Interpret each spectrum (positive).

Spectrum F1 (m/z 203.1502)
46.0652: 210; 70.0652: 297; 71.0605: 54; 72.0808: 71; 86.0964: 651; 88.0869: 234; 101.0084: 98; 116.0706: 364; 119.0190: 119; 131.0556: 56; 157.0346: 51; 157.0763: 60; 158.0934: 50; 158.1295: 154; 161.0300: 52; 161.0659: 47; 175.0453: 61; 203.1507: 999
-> C8H19N4O2+; most likely C8H18N4O2 as [M+H]+. No structure assigned. Likely class: Carboxylic acids and derivatives. RT 26 s. Collision energy 30.
Possible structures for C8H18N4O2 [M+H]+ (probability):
  Symmetric dimethylarginine, CN=C(NC)NCCCC(N)C(=O)O: 0.19
  none of these: 0.81
Peak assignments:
  46.0652 C2H8N+
  70.0652 C4H8N+
  71.0605 C3H7N2+
  72.0808 C4H10N+
  86.0964 C5H12N+
  88.0869 C3H10N3+
  116.0706 C5H10NO2+
  158.0934 C6H12N3O2+
  158.1295 C7H16N3O+
  203.1507 C8H19N4O2+ precursor

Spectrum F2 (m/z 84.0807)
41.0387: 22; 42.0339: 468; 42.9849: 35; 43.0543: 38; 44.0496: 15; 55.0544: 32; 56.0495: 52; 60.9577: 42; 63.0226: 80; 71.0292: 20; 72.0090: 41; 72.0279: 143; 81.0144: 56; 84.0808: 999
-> The ion is C5H10N+. This ion alone may not settle the call. RT 29 s. Collision energy 30.
Peak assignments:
  41.0387 C3H5+
  42.0339 C2H4N+
  43.0543 C3H7+
  55.0544 C4H7+
  56.0495 C3H6N+
  84.0808 C5H10N+ precursor

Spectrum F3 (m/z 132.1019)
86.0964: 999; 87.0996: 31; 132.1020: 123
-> The ion is C6H14NO2+. Likely class: Carboxylic acids and derivatives. RT 25 s. Collision energy 30.
Peak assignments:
  86.0964 C5H12N+
  132.1020 C6H14NO2+ precursor

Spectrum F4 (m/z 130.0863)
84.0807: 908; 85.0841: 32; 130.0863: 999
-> C6H12NO2+; most likely C6H11NO2 as [M+H]+. No structure assigned. Likely class: Carboxylic acids and derivatives. RT 22 s. Collision energy 30.
Possible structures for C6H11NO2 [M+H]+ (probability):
  Pipecolic acid, O=C(O)C1CCCCN1: 0.19
  N-Methyl-L-proline, CN1CCCC1C(=O)O: 0.05
  cycloleucine, NC1(C(=O)O)CCCC1: 0.03
  none of these: 0.73
Peak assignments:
  84.0807 C5H10N+
  130.0863 C6H12NO2+ precursor

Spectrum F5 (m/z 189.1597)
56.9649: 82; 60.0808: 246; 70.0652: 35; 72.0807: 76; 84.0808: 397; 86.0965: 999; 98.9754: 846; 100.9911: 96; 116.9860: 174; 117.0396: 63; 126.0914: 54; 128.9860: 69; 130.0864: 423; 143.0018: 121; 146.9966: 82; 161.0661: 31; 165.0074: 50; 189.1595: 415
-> The ion is C9H21N2O2+. RT 26 s. Collision energy 30.
Peak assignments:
  60.0808 C3H10N+
  72.0807 C4H10N+
  84.0808 C5H10N+
  86.0965 C5H12N+
  126.0914 C7H12NO+
  130.0864 C6H12NO2+
  189.1595 C9H21N2O2+ precursor

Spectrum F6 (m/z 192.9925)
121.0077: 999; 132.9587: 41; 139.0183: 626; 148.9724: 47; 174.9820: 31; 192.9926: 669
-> Unassigned. RT 12 s. Collision energy 30.

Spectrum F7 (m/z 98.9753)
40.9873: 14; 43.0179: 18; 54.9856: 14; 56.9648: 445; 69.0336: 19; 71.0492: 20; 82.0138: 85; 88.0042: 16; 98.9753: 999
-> Unknown. RT 18 s. Collision energy 30.

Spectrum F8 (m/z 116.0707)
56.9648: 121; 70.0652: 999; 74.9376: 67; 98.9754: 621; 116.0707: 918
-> C5H10NO2+; most likely C5H9NO2 as [M+H]+. No structure assigned. Likely class: Carboxylic acids and derivatives. RT 12 s. Collision energy 30.
Possible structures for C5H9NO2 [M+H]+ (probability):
  Proline, O=C(O)C1CCCN1: 0.41
  Allylglycine, C=CCC(N)C(=O)O: 0.03
  none of these: 0.56
Peak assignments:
  70.0652 C4H8N+
  116.0707 C5H10NO2+ precursor

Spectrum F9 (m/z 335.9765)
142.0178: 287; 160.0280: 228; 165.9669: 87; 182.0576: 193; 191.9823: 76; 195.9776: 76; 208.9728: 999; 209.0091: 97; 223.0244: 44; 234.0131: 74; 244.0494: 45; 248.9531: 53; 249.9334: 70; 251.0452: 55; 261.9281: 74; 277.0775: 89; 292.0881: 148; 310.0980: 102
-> No confident match or formula. RT 23 s. Collision energy 30.

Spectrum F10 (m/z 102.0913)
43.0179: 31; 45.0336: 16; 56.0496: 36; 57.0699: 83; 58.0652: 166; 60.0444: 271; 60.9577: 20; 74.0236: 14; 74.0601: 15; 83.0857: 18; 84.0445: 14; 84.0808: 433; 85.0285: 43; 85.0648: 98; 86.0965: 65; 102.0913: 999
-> The ion is C5H12NO+. RT 4 s. Collision energy 30.
Peak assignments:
  43.0179 C2H3O+
  56.0496 C3H6N+
  57.0699 C4H9+
  58.0652 C3H8N+
  60.0444 C2H6NO+
  84.0808 C5H10N+
  85.0648 C5H9O+
  102.0913 C5H12NO+ precursor

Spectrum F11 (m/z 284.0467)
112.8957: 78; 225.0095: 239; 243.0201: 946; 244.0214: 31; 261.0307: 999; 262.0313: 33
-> No annotation. RT 21 s. Collision energy 30.

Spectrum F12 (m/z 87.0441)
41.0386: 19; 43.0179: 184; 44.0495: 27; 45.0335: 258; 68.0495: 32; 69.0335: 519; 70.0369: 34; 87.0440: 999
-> The ion is C4H7O2+. RT 22 s. Collision energy 30.
Peak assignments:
  43.0179 C2H3O+
  45.0335 C2H5O+
  69.0335 C4H5O+
  87.0440 C4H7O2+ precursor

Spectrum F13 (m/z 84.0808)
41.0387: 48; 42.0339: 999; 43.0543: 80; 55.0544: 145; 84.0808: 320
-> The ion is C5H10N+. Likely class: Organonitrogen compounds. RT 10 s. Collision energy 30.
Peak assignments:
  41.0387 C3H5+
  42.0339 C2H4N+
  43.0543 C3H7+
  55.0544 C4H7+
  84.0808 C5H10N+ precursor

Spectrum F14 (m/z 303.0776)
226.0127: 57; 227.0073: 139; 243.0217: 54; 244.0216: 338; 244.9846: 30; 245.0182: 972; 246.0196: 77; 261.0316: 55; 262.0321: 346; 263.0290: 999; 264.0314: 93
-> Unassigned. RT 20 s. Collision energy 30.

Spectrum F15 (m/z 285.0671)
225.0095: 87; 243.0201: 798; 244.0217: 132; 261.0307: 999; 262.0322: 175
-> Unassigned. RT 21 s. Collision energy 30.

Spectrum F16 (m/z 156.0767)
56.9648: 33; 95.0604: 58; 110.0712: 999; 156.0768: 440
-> The ion is C6H10N3O2+. Likely class: Carboxylic acids and derivatives. May be an in-source fragment. RT 29 s. Collision energy 30.
Peak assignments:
  95.0604 C5H7N2+
  110.0712 C5H8N3+
  156.0768 C6H10N3O2+ precursor

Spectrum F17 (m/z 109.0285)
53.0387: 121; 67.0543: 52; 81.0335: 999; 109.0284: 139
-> The ion is C6H5O2+. RT 7 s. Collision energy 30.
Possible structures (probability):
  1,4-benzoquinone, O=C1C=CC(=O)C=C1 as [M+H]+: 0.27
  5-Hydroxymethyl-2-furancarboxaldehyde, O=Cc1ccc(CO)o1 as [M+H-H2O]+: 0.10
  1,2-Benzoquinone, O=C1C=CC=CC1=O as [M+H]+: 0.06
  none of these: 0.57
Peak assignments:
  53.0387 C4H5+
  81.0335 C5H5O+
  109.0284 C6H5O2+ precursor

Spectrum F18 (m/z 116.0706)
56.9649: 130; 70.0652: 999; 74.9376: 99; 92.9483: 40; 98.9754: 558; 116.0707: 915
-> C5H10NO2+; most likely C5H9NO2 as [M+H]+. No structure assigned. Likely class: Carboxylic acids and derivatives. RT 5 s. Collision energy 30.
Possible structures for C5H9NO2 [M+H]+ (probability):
  Proline, O=C(O)C1CCCN1: 0.41
  Allylglycine, C=CCC(N)C(=O)O: 0.03
  none of these: 0.56
Peak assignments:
  70.0652 C4H8N+
  116.0707 C5H10NO2+ precursor

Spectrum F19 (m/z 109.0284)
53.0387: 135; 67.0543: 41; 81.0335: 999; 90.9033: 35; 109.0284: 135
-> The ion is C6H5O2+. RT 14 s. Collision energy 30.
Possible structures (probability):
  1,4-benzoquinone, O=C1C=CC(=O)C=C1 as [M+H]+: 0.27
  5-Hydroxymethyl-2-furancarboxaldehyde, O=Cc1ccc(CO)o1 as [M+H-H2O]+: 0.10
  1,2-Benzoquinone, O=C1C=CC=CC1=O as [M+H]+: 0.06
  none of these: 0.57
Peak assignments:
  53.0387 C4H5+
  81.0335 C5H5O+
  109.0284 C6H5O2+ precursor

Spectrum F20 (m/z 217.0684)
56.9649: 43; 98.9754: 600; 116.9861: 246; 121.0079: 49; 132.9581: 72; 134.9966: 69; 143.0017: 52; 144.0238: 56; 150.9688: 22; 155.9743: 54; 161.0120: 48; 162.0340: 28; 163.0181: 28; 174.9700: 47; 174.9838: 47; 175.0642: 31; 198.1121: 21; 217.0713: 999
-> Not annotated. RT 6 s. Collision energy 30.

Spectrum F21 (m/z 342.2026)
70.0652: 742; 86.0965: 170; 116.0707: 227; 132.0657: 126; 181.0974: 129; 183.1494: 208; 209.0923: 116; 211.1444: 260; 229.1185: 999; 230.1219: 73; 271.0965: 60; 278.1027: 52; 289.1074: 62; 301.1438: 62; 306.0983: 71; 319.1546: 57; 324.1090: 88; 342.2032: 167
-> C16H28N3O5+; most likely C16H27N3O5 as [M+H]+. No structure assigned. Likely class: Carboxylic acids and derivatives. RT 29 s. Collision energy 30.
Possible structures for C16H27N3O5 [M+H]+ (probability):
  CC(C)CC(N)C(=O)N1CCCC1C(=O)N1CC(O)CC1C(=O)O: 0.09
  CCC(C)C(N)C(=O)N1CCCC1C(=O)N1CC(O)CC1C(=O)O (in silico): 0.03
  none of these: 0.88
Peak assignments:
  70.0652 C4H8N+
  86.0965 C5H12N+
  116.0707 C5H10NO2+
  132.0657 C5H10NO3+
  181.0974 C9H13N2O2+
  183.1494 C10H19N2O+
  209.0923 C10H13N2O3+
  211.1444 C11H19N2O2+
  229.1185 C10H17N2O4+
  342.2032 C16H28N3O5+ precursor

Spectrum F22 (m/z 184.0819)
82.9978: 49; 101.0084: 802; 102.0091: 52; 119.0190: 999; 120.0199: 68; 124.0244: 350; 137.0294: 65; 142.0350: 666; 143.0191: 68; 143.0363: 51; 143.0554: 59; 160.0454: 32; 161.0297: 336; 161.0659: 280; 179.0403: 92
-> Not annotated. RT 18 s. Collision energy 30.

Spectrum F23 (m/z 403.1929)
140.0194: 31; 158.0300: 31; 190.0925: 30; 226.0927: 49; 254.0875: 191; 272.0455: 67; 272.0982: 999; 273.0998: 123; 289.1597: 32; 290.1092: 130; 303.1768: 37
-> Not annotated. RT 29 s. Collision energy 30.

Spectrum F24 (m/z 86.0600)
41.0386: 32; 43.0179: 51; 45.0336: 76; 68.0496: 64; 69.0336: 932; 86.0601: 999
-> The ion is C4H8NO+. RT 23 s. Collision energy 30.
Peak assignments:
  43.0179 C2H3O+
  45.0336 C2H5O+
  68.0496 C4H6N+
  69.0336 C4H5O+
  86.0601 C4H8NO+ precursor

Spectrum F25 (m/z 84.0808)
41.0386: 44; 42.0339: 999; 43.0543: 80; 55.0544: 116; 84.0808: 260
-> The ion is C5H10N+. Likely class: Organonitrogen compounds. RT 17 s. Collision energy 30.
Peak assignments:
  41.0386 C3H5+
  42.0339 C2H4N+
  43.0543 C3H7+
  55.0544 C4H7+
  84.0808 C5H10N+ precursor

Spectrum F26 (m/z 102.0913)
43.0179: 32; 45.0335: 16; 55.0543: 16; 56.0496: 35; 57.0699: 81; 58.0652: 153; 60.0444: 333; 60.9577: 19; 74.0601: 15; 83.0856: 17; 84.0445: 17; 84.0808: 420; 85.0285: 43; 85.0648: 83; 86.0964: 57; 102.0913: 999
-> The ion is C5H12NO+. RT 11 s. Collision energy 30.
Peak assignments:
  43.0179 C2H3O+
  56.0496 C3H6N+
  57.0699 C4H9+
  58.0652 C3H8N+
  60.0444 C2H6NO+
  84.0808 C5H10N+
  85.0648 C5H9O+
  102.0913 C5H12NO+ precursor

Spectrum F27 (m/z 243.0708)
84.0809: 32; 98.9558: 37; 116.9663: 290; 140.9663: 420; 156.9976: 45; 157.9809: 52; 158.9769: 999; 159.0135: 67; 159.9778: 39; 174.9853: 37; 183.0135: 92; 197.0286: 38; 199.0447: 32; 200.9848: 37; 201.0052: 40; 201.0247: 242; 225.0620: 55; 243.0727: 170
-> Unknown. RT 16 s. Collision energy 30.

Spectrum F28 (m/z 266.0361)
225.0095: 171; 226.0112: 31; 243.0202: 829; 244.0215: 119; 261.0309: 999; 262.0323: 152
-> Unassigned. RT 21 s. Collision energy 30.

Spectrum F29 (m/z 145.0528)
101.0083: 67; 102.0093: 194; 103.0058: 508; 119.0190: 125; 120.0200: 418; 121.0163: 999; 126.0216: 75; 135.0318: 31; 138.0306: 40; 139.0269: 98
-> Unknown. RT 20 s. Collision energy 30.

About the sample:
Sample origin: Medicago sativa (alfalfa silage)
Mass spectrometer: Thermo Orbitrap Exploris 120
Sample metadata: treatment: Lactiplantibacillus plantarum BX62 inoculation; material: alfalfa silage; method: positive mode; factor: BX62 inoculation; sample source: BX62 Silage; chromatography: Reversed phase; Phenomenex Kinetex HILIC (50 x 2.1 mm, 2.6 μm)
Title: Silage-derived flavonoids reprogram rumen microbiota to improve milk fat synthesis via rumen-mammary gland axis
Repository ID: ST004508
